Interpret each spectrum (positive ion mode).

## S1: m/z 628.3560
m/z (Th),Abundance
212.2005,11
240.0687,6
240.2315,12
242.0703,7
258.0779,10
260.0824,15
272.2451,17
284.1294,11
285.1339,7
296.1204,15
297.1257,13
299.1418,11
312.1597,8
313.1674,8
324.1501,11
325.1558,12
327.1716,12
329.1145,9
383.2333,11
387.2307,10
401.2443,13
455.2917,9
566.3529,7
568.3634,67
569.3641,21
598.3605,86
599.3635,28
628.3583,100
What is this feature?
Not annotated. It comes off at 1039 s.

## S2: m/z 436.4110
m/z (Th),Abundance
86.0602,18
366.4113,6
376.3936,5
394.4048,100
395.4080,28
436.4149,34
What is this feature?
Ion formula C28H54NO2+; adduct and structure open. Another ion of the same compound would help confirm this. Confidence 0.97. It comes off at 1178 s.
Peak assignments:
436.4149 C28H54NO2+ precursor
394.4048 C26H52NO+ (C2H2O lost)
376.3936 C26H50N+ (C2H4O2 lost)
86.0602 C4H8NO+

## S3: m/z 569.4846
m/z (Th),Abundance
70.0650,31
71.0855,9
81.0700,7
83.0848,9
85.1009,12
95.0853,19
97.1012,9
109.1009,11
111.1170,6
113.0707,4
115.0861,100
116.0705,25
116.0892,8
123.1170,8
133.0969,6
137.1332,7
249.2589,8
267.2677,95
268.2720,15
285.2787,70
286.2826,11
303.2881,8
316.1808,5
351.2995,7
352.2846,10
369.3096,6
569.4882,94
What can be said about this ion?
Ion C33H65N2O5+, likely [M+H]+ of C33H64N2O5; structure open. Likely class: Carboxylic acids and derivatives. Confidence 0.98. It comes off at 1036 s.
Peak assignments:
569.4882 C33H65N2O5+ precursor
369.3096 C21H41N2O3+
352.2846 C21H38NO3+
351.2995 C21H39N2O2+
303.2881 C18H39O3+
285.2787 C18H37O2+
267.2677 C18H35O+
133.0969 C5H13N2O2+
123.1170 C9H15+
116.0705 C5H10NO2+
115.0861 C5H11N2O+
113.0707 C5H9N2O+
111.1170 C8H15+
109.1009 C8H13+
97.1012 C7H13+
95.0853 C7H11+
85.1009 C6H13+
83.0848 C6H11+
81.0700 C6H9+
71.0855 C5H11+
70.0650 C4H8N+
Candidates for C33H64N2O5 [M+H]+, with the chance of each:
20% 5-amino-2-(8-dodecanoyloxyhexadecanoylamino)pentanoic acid, CCCCCCCCCCCC(=O)OC(CCCCCCCC)CCCCCCC(=O)NC(CCCN)C(=O)O
6% CCCCCCCCCCCCCC(CC(=O)NC(CCCN)C(=O)O)OC(=O)CCCCCCCCCCC (in silico)
3% CCCCCCCCCCCC(=O)OC(CCCCCCC)CCCCCCCC(=O)NC(CCCN)C(=O)O (in silico)
71% something else

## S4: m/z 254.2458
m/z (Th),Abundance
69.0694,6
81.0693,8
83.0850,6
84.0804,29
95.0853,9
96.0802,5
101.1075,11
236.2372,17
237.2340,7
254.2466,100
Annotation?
Ion formula C16H32NO+; adduct and structure open. Confidence 0.99. It comes off at 897 s.
Peak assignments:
254.2466 C16H32NO+ precursor
236.2372 C16H30N+ (H2O lost)
96.0802 C6H10N+ (C10H22O lost)
95.0853 C7H11+ (C9H21NO lost)
84.0804 C5H10N+ (C11H22O lost)
83.0850 C6H11+ (C10H21NO lost)
81.0693 C6H9+ (C10H23NO lost)
69.0694 C5H9+ (C11H23NO lost)

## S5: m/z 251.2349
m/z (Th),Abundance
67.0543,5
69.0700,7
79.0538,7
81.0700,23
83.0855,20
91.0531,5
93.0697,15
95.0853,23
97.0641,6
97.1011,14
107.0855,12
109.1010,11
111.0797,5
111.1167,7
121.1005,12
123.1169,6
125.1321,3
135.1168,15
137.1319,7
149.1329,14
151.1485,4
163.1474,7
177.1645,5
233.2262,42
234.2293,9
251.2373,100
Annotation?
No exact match. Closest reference: FA 18:1 ([M+H-H2O]+ 265.2526), shifted by -14.0157 (-CH2). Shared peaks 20, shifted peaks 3. Ion formula C17H31O+. The formula is firmer than the structure. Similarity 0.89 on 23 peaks. It comes off at 929 s.
Peak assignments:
251.2373 C17H31O+ precursor
233.2262 C17H29+ (H2O lost)
163.1474 C12H19+ (C5H12O lost)
151.1485 C11H19+ (C6H12O lost)
149.1329 C11H17+ (C6H14O lost)
137.1319 C10H17+ (C7H14O lost)
135.1168 C10H15+ (C7H16O lost)
125.1321 C9H17+ (C8H14O lost)
123.1169 C9H15+ (C8H16O lost)
121.1005 C9H13+ (C8H18O lost)
111.1167 C8H15+ (C9H16O lost)
111.0797 C7H11O+ (C10H20 lost)
109.1010 C8H13+ (C9H18O lost)
107.0855 C8H11+ (C9H20O lost)
97.1011 C7H13+ (C10H18O lost)
97.0641 C6H9O+ (C11H22 lost)
95.0853 C7H11+ (C10H20O lost)
93.0697 C7H9+ (C10H22O lost)
83.0855 C6H11+ (C11H20O lost)
81.0700 C6H9+ (C11H22O lost)
79.0538 C6H7+ (C11H24O lost)
69.0700 C5H9+ (C12H22O lost)
67.0543 C5H7+ (C12H24O lost)

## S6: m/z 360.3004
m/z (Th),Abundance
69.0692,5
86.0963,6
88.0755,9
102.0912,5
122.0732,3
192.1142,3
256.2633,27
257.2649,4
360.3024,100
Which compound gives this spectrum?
Ion C21H43ClNO+, likely [M+H]+ of C21H42ClNO; structure open. Likely class: Fatty Acyls. Confidence 0.97. It comes off at 1011 s.
Peak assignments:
360.3024 C21H43ClNO+ precursor
256.2633 C16H34NO+ (C5H9Cl lost)
192.1142 C9H19ClNO+ (C12H24 lost)
122.0732 C5H13ClN+
102.0912 C5H12NO+
88.0755 C4H10NO+
86.0963 C5H12N+
69.0692 C5H9+
Candidates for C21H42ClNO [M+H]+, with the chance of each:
22% CCCCCCCCCCCCCCCC(=O)NCCCCCCl (in silico)
78% something else

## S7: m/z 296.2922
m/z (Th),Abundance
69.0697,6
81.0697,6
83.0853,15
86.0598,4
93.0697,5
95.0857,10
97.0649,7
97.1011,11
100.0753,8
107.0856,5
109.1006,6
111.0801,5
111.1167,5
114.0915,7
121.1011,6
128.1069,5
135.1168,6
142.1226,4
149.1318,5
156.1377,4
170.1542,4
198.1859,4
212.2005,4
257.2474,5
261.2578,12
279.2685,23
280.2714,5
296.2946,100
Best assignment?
Ion formula C19H38NO+; adduct and structure open. Likely class: Fatty Acyls. Confidence 1.00. It comes off at 947 s.
Peak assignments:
296.2946 C19H38NO+ precursor
279.2685 C19H35O+ (NH3 lost)
261.2578 C19H33+ (H2O + NH3 lost)
212.2005 C13H26NO+ (C6H12 lost)
170.1542 C10H20NO+ (C9H18 lost)
156.1377 C9H18NO+ (C10H20 lost)
149.1318 C11H17+ (C8H21NO lost)
142.1226 C8H16NO+ (C11H22 lost)
135.1168 C10H15+ (C9H23NO lost)
128.1069 C7H14NO+ (C12H24 lost)
121.1011 C9H13+ (C10H25NO lost)
114.0915 C6H12NO+ (C13H26 lost)
111.1167 C8H15+ (C11H23NO lost)
111.0801 C7H11O+ (C12H27N lost)
109.1006 C8H13+ (C11H25NO lost)
107.0856 C8H11+ (C11H27NO lost)
100.0753 C5H10NO+ (C14H28 lost)
97.1011 C7H13+ (C12H25NO lost)
97.0649 C6H9O+ (C13H29N lost)
95.0857 C7H11+
93.0697 C7H9+
86.0598 C4H8NO+
83.0853 C6H11+
81.0697 C6H9+
69.0697 C5H9+

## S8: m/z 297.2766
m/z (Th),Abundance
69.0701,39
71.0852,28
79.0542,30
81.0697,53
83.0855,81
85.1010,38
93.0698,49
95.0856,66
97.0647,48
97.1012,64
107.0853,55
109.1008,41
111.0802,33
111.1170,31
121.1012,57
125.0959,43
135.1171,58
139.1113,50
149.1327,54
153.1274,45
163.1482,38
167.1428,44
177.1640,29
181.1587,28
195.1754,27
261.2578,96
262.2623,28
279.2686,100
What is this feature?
Ion formula C19H37O2+; adduct and structure open. Confidence 1.00. It comes off at 1017 s.
Peak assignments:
279.2686 C19H35O+ (H2O lost)
261.2578 C19H33+ (2 H2O lost)
181.1587 C12H21O+ (C7H16O lost)
167.1428 C11H19O+ (C8H18O lost)
163.1482 C12H19+ (C7H18O2 lost)
153.1274 C10H17O+ (C9H20O lost)
149.1327 C11H17+ (C8H20O2 lost)
139.1113 C9H15O+ (C10H22O lost)
135.1171 C10H15+ (C9H22O2 lost)
125.0959 C8H13O+ (C11H24O lost)
121.1012 C9H13+ (C10H24O2 lost)
111.1170 C8H15+ (C11H22O2 lost)
111.0802 C7H11O+ (C12H26O lost)
109.1008 C8H13+ (C11H24O2 lost)
107.0853 C8H11+ (C11H26O2 lost)
97.1012 C7H13+
97.0647 C6H9O+
95.0856 C7H11+
93.0698 C7H9+
85.1010 C6H13+
83.0855 C6H11+
81.0697 C6H9+
79.0542 C6H7+
71.0852 C5H11+
69.0701 C5H9+

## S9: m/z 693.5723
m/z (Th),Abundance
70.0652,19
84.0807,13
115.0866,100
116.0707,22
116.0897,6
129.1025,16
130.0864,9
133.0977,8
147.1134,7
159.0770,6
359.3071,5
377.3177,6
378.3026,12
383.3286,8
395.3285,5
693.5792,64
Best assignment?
Ion C41H77N2O6+, likely [M+H]+ of C41H76N2O6; structure open. Confidence 0.90. It comes off at 1095 s.
Peak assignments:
693.5792 C41H77N2O6+ precursor
378.3026 C26H38N2+•
377.3177 C28H41+
133.0977 C5H13N2O2+
130.0864 C6H12NO2+
129.1025 C6H13N2O+
116.0707 C5H10NO2+
115.0866 C5H11N2O+
84.0807 C5H10N+
70.0652 C4H8N+

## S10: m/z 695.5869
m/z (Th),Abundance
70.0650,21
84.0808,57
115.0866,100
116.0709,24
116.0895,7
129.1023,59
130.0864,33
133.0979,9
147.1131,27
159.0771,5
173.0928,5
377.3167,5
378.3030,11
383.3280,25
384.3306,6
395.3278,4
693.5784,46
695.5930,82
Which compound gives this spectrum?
Ion C41H79N2O6+, likely [M+H]+ of C41H78N2O6; structure open. Likely class: Carboxylic acids and derivatives. Confidence 0.93. It comes off at 1102 s.
Peak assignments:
695.5930 C41H79N2O6+ precursor
378.3030 C26H38N2+•
377.3167 C23H41N2O2+
147.1131 C6H15N2O2+
130.0864 C6H12NO2+
129.1023 C6H13N2O+
116.0709 C5H10NO2+
115.0866 C5H11N2O+
84.0808 C5H10N+
70.0650 C4H8N+

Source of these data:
Species: Burkholderia
MS platform: impact
Medium: LB
Time: 48 h
Extract: ethyl acetate
Genotype: wild type
Strain: Burkholderia cenocepacia K56-2
Dataset: Burkholderia trimethoprim LB
